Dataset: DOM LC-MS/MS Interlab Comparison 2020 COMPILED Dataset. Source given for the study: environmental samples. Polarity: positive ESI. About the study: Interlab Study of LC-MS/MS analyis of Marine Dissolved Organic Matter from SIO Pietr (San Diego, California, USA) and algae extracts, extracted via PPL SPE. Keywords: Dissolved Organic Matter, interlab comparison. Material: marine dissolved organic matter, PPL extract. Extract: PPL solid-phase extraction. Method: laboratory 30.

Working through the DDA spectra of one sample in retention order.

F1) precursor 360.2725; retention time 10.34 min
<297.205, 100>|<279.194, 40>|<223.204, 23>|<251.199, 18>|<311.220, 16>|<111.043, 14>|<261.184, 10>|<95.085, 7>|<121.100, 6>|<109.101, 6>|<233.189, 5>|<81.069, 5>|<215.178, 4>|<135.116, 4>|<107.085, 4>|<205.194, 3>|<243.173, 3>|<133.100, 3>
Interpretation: Likely formula C19H34O5 ([M+NH4]+, ion C19H38NO5+).
Peaks:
- 81.069 = C6H9+
- 95.085 = C7H11+
- 109.101 = C8H13+
- 111.043 = C6H7O2+
- 121.100 = C9H13+
- 215.178 = C16H23+
- 223.204 = C15H27O+
- 233.189 = C16H25O+
- 251.199 = C16H27O2+
- 261.184 = C17H25O2+
- 279.194 = C17H27O3+
- 297.205 = C17H29O4+
- 311.220 = C18H31O4+

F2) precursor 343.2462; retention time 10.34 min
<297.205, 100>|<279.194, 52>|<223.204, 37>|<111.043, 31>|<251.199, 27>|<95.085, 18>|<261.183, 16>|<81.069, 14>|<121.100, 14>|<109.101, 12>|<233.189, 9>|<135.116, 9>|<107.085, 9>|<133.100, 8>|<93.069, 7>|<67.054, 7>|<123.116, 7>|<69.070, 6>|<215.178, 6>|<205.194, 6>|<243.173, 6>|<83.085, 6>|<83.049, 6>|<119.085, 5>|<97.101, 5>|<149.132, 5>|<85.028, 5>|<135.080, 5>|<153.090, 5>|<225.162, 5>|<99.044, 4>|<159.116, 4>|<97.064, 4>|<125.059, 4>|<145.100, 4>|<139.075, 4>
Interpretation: Likely formula C19H34O5 ([M+H]+, ion C19H35O5+). Likely class: Fatty Acyls.
Peaks:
- 67.054 = C5H7+
- 69.070 = C5H9+
- 81.069 = C6H9+
- 83.049 = C5H7O+
- 83.085 = C6H11+
- 85.028 = C4H5O2+
- 93.069 = C7H9+
- 95.085 = C7H11+
- 97.064 = C6H9O+
- 97.101 = C7H13+
- 99.044 = C5H7O2+
- 107.085 = C8H11+
- 109.101 = C8H13+
- 111.043 = C6H7O2+
- 119.085 = C9H11+
- 121.100 = C9H13+
- 123.116 = C9H15+
- 125.059 = C7H9O2+
- 133.100 = C10H13+
- 135.080 = C9H11O+
- 135.116 = C10H15+
- 139.075 = C8H11O2+
- 145.100 = C11H13+
- 149.132 = C11H17+
- 153.090 = C9H13O2+
- 159.116 = C12H15+
- 205.194 = C15H25+
- 215.178 = C16H23+
- 223.204 = C15H27O+
- 225.162 = C17H21+
- 233.189 = C16H25O+
- 243.173 = C17H23O+
- 251.199 = C16H27O2+
- 261.183 = C17H25O2+
- 279.194 = C17H27O3+
- 297.205 = C17H29O4+

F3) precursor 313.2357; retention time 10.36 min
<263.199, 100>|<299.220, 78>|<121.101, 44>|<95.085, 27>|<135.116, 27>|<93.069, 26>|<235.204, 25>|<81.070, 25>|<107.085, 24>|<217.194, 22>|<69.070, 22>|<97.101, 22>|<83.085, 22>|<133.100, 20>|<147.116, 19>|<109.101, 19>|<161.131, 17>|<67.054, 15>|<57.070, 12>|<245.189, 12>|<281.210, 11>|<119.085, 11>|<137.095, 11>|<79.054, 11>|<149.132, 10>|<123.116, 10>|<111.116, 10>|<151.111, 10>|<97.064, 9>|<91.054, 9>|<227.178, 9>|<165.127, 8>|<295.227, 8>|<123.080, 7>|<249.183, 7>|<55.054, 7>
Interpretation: Likely formula C18H32O4 ([M+H]+, ion C18H33O4+).
Peaks:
- 55.054 = C4H7+
- 57.070 = C4H9+
- 67.054 = C5H7+
- 69.070 = C5H9+
- 79.054 = C6H7+
- 81.070 = C6H9+
- 83.085 = C6H11+
- 91.054 = C7H7+
- 93.069 = C7H9+
- 95.085 = C7H11+
- 97.064 = C6H9O+
- 97.101 = C7H13+
- 107.085 = C8H11+
- 109.101 = C8H13+
- 111.116 = C8H15+
- 119.085 = C9H11+
- 121.101 = C9H13+
- 123.080 = C8H11O+
- 123.116 = C9H15+
- 133.100 = C10H13+
- 135.116 = C10H15+
- 137.095 = C9H13O+
- 147.116 = C11H15+
- 149.132 = C11H17+
- 151.111 = C10H15O+
- 161.131 = C12H17+
- 165.127 = C11H17O+
- 217.194 = C16H25+
- 227.178 = C17H23+
- 235.204 = C16H27O+
- 245.189 = C17H25O+
- 249.183 = C16H25O2+
- 263.199 = C17H27O2+
- 281.210 = C17H29O3+
- 299.220 = C17H31O4+

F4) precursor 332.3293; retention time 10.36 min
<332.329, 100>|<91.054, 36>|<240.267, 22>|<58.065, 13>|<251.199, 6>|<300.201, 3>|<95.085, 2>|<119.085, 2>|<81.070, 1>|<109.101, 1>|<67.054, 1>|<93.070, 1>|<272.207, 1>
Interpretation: Benzyl-dimethyl-tetradecylammonium, CCCCCCCCCCCCCC[N+](C)(C)Cc1ccccc1 or a close isomer (C23H42N, [M]+).
Peaks:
- 58.065 = C3H8N+
- 81.070 = C6H9+
- 91.054 = C7H7+
- 95.085 = C7H11+
- 119.085 = C9H11+
- 240.267 = C16H34N+
- 332.329 = C23H42N+ precursor
Possible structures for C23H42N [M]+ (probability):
- Benzyl-dimethyl-tetradecylammonium, CCCCCCCCCCCCCC[N+](C)(C)Cc1ccccc1, p=0.93
- not listed, p=0.07

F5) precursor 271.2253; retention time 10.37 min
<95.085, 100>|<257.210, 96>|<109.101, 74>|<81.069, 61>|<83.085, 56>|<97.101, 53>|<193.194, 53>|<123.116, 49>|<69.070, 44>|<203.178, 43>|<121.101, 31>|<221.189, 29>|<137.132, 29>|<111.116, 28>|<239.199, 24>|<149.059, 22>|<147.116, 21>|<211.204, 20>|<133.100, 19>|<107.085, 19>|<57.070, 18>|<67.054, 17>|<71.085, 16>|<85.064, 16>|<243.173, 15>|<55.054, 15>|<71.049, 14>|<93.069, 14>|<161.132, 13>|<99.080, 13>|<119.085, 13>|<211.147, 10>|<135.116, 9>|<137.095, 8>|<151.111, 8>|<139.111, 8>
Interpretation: Likely formula C16H30O3 ([M+H]+, ion C16H31O3+). Likely class: Fatty Acyls.
Peaks:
- 55.054 = C4H7+
- 57.070 = C4H9+
- 67.054 = C5H7+
- 69.070 = C5H9+
- 71.049 = C4H7O+
- 71.085 = C5H11+
- 81.069 = C6H9+
- 83.085 = C6H11+
- 85.064 = C5H9O+
- 93.069 = C7H9+
- 95.085 = C7H11+
- 97.101 = C7H13+
- 99.080 = C6H11O+
- 107.085 = C8H11+
- 109.101 = C8H13+
- 111.116 = C8H15+
- 119.085 = C9H11+
- 121.101 = C9H13+
- 123.116 = C9H15+
- 133.100 = C10H13+
- 135.116 = C10H15+
- 137.095 = C9H13O+
- 137.132 = C10H17+
- 139.111 = C9H15O+
- 147.116 = C11H15+
- 193.194 = C14H25+
- 203.178 = C15H23+
- 211.204 = C14H27O+
- 221.189 = C15H25O+
- 239.199 = C15H27O2+
- 257.210 = C15H29O3+

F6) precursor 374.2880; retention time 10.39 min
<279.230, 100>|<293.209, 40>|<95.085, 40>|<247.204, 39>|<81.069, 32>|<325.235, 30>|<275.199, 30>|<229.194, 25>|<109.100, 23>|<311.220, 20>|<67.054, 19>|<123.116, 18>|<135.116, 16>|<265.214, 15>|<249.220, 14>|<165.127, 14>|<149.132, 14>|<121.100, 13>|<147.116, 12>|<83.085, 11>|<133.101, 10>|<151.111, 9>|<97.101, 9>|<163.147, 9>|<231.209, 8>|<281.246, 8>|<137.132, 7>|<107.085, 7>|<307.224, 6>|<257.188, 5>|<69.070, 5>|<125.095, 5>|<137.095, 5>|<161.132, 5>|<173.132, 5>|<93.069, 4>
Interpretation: Ion formula C20H40NO5+; adduct and structure open.
Peaks:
- 67.054 = C5H7+
- 69.070 = C5H9+
- 81.069 = C6H9+
- 83.085 = C6H11+
- 93.069 = C7H9+
- 95.085 = C7H11+
- 97.101 = C7H13+
- 107.085 = C8H11+
- 109.100 = C8H13+
- 121.100 = C9H13+
- 123.116 = C9H15+
- 125.095 = C8H13O+
- 133.101 = C10H13+
- 135.116 = C10H15+
- 137.095 = C9H13O+
- 137.132 = C10H17+
- 147.116 = C11H15+
- 149.132 = C11H17+
- 151.111 = C10H15O+
- 161.132 = C12H17+
- 163.147 = C12H19+
- 165.127 = C11H17O+
- 173.132 = C13H17+
- 229.194 = C17H25+
- 231.209 = C17H27+
- 247.204 = C17H27O+
- 249.220 = C17H29O+
- 257.188 = C18H25O+
- 265.214 = C17H29O2+
- 275.199 = C18H27O2+
- 279.230 = C18H31O2+
- 281.246 = C18H33O2+
- 293.209 = C18H29O3+
- 307.224 = C19H31O3+
- 311.220 = C18H31O4+
- 325.235 = C19H33O4+

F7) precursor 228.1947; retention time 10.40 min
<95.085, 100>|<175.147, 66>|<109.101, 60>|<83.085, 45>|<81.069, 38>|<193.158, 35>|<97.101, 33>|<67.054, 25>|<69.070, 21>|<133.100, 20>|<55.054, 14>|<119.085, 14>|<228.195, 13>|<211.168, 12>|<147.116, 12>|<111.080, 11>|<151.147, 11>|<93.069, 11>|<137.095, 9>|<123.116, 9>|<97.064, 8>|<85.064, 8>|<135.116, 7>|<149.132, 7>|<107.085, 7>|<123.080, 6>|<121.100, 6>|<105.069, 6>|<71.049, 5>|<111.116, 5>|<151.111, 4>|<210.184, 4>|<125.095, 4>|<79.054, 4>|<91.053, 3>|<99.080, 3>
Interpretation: Ion formula C13H26NO2+; adduct and structure open.
Peaks:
- 55.054 = C4H7+
- 67.054 = C5H7+
- 69.070 = C5H9+
- 71.049 = C4H7O+
- 81.069 = C6H9+
- 83.085 = C6H11+
- 85.064 = C5H9O+
- 93.069 = C7H9+
- 95.085 = C7H11+
- 97.064 = C6H9O+
- 97.101 = C7H13+
- 105.069 = C8H9+
- 107.085 = C8H11+
- 109.101 = C8H13+
- 111.080 = C7H11O+
- 111.116 = C8H15+
- 119.085 = C9H11+
- 121.100 = C9H13+
- 123.080 = C8H11O+
- 123.116 = C9H15+
- 133.100 = C10H13+
- 135.116 = C10H15+
- 147.116 = C11H15+
- 149.132 = C11H17+
- 151.111 = C10H15O+
- 151.147 = C11H19+
- 175.147 = C13H19+
- 193.158 = C13H21O+
- 210.184 = C13H24NO+
- 211.168 = C13H23O2+
- 228.195 = C13H26NO2+ precursor

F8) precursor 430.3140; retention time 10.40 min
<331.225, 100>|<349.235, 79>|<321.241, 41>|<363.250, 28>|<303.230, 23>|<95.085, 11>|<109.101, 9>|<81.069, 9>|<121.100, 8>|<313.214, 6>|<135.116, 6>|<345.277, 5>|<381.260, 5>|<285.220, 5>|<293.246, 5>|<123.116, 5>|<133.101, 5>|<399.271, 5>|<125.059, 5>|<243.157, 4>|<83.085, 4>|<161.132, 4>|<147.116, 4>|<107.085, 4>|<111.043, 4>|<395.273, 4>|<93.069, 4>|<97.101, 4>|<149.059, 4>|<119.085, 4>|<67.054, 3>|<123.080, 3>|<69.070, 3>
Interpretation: Likely formula C23H40O6 ([M+NH4]+, ion C23H44NO6+).
Peaks:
- 81.069 = C6H9+
- 83.085 = C6H11+
- 95.085 = C7H11+
- 109.101 = C8H13+
- 121.100 = C9H13+
- 123.116 = C9H15+
- 125.059 = C7H9O2+
- 133.101 = C10H13+
- 135.116 = C10H15+
- 147.116 = C11H15+
- 161.132 = C12H17+
- 243.157 = C13H23O4+
- 285.220 = C20H29O+
- 293.246 = C19H33O2+
- 303.230 = C20H31O2+
- 313.214 = C21H29O2+
- 321.241 = C20H33O3+
- 331.225 = C21H31O3+
- 349.235 = C21H33O4+
- 363.250 = C22H35O4+
- 399.271 = C22H39O6+

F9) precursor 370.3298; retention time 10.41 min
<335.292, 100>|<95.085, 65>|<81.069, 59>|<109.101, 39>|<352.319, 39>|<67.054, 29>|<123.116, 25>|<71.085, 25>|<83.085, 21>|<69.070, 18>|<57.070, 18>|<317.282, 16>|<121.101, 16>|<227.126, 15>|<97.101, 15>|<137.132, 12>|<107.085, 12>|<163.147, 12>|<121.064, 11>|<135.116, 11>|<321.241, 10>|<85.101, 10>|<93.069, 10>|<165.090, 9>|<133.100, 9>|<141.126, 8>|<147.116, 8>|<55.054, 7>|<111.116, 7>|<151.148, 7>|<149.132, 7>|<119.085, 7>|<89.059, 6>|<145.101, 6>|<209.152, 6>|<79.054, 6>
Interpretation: Ion formula C22H44NO3+; adduct and structure open.
Peaks:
- 55.054 = C4H7+
- 57.070 = C4H9+
- 67.054 = C5H7+
- 69.070 = C5H9+
- 71.085 = C5H11+
- 79.054 = C6H7+
- 81.069 = C6H9+
- 83.085 = C6H11+
- 85.101 = C6H13+
- 93.069 = C7H9+
- 95.085 = C7H11+
- 97.101 = C7H13+
- 107.085 = C8H11+
- 109.101 = C8H13+
- 111.116 = C8H15+
- 119.085 = C9H11+
- 121.064 = C8H9O+
- 121.101 = C9H13+
- 123.116 = C9H15+
- 133.100 = C10H13+
- 135.116 = C10H15+
- 137.132 = C10H17+
- 141.126 = C9H17O+
- 145.101 = C11H13+
- 147.116 = C11H15+
- 149.132 = C11H17+
- 151.148 = C11H19+
- 163.147 = C12H19+
- 165.090 = C10H13O2+
- 317.282 = C22H37O+
- 335.292 = C22H39O2+
- 352.319 = C22H42NO2+

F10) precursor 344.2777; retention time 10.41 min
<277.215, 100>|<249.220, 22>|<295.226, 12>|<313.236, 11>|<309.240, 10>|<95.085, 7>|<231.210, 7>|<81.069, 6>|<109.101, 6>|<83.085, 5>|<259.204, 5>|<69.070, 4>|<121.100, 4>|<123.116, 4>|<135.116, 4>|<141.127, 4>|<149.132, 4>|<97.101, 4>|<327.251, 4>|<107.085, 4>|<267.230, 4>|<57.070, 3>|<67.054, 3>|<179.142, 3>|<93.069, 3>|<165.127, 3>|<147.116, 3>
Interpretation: Ion formula C19H38NO4+; adduct and structure open.
Peaks:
- 69.070 = C5H9+
- 81.069 = C6H9+
- 83.085 = C6H11+
- 95.085 = C7H11+
- 109.101 = C8H13+
- 121.100 = C9H13+
- 123.116 = C9H15+
- 135.116 = C10H15+
- 141.127 = C9H17O+
- 231.210 = C17H27+
- 249.220 = C17H29O+
- 259.204 = C18H27O+
- 277.215 = C18H29O2+
- 295.226 = C18H31O3+
- 309.240 = C19H33O3+
- 313.236 = C18H33O4+

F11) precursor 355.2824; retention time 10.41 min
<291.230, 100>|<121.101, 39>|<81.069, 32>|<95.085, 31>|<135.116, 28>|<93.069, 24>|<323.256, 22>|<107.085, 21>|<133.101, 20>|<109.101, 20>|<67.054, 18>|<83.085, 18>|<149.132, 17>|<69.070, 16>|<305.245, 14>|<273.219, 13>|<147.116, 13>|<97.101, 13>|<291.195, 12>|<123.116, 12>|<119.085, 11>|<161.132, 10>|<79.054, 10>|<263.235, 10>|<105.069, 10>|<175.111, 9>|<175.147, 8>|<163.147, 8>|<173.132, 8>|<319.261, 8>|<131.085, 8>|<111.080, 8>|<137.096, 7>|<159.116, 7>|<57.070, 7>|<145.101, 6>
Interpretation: Likely formula C21H38O4 ([M+H]+, ion C21H39O4+).
Peaks:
- 57.070 = C4H9+
- 67.054 = C5H7+
- 69.070 = C5H9+
- 79.054 = C6H7+
- 81.069 = C6H9+
- 83.085 = C6H11+
- 93.069 = C7H9+
- 95.085 = C7H11+
- 97.101 = C7H13+
- 105.069 = C8H9+
- 107.085 = C8H11+
- 109.101 = C8H13+
- 111.080 = C7H11O+
- 119.085 = C9H11+
- 121.101 = C9H13+
- 123.116 = C9H15+
- 131.085 = C10H11+
- 133.101 = C10H13+
- 135.116 = C10H15+
- 137.096 = C9H13O+
- 145.101 = C11H13+
- 147.116 = C11H15+
- 149.132 = C11H17+
- 159.116 = C12H15+
- 161.132 = C12H17+
- 163.147 = C12H19+
- 173.132 = C13H17+
- 175.111 = C12H15O+
- 175.147 = C13H19+
- 263.235 = C18H31O+
- 273.219 = C19H29O+
- 291.230 = C19H31O2+
- 305.245 = C20H33O2+
- 319.261 = C21H35O2+
- 323.256 = C20H35O3+

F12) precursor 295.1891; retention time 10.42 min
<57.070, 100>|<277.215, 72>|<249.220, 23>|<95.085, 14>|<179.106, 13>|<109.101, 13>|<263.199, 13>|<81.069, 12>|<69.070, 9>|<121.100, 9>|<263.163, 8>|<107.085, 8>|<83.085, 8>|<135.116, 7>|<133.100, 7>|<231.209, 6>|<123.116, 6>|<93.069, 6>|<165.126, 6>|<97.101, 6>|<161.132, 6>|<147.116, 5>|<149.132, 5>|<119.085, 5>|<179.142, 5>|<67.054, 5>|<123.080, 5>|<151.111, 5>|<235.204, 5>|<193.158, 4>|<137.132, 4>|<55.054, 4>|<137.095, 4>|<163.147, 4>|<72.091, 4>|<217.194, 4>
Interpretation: Ion formula C17H27O4+; adduct and structure open.
Peaks:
- 55.054 = C4H7+
- 57.070 = C4H9+
- 67.054 = C5H7+
- 69.070 = C5H9+
- 81.069 = C6H9+
- 83.085 = C6H11+
- 93.069 = C7H9+
- 95.085 = C7H11+
- 97.101 = C7H13+
- 107.085 = C8H11+
- 109.101 = C8H13+
- 119.085 = C9H11+
- 121.100 = C9H13+
- 123.080 = C8H11O+
- 123.116 = C9H15+
- 133.100 = C10H13+
- 135.116 = C10H15+
- 137.095 = C9H13O+
- 137.132 = C10H17+
- 147.116 = C11H15+
- 149.132 = C11H17+
- 151.111 = C10H15O+
- 161.132 = C12H17+
- 165.126 = C11H17O+
- 179.106 = C11H15O2+
- 179.142 = C12H19O+
- 193.158 = C13H21O+
- 263.163 = C16H23O3+
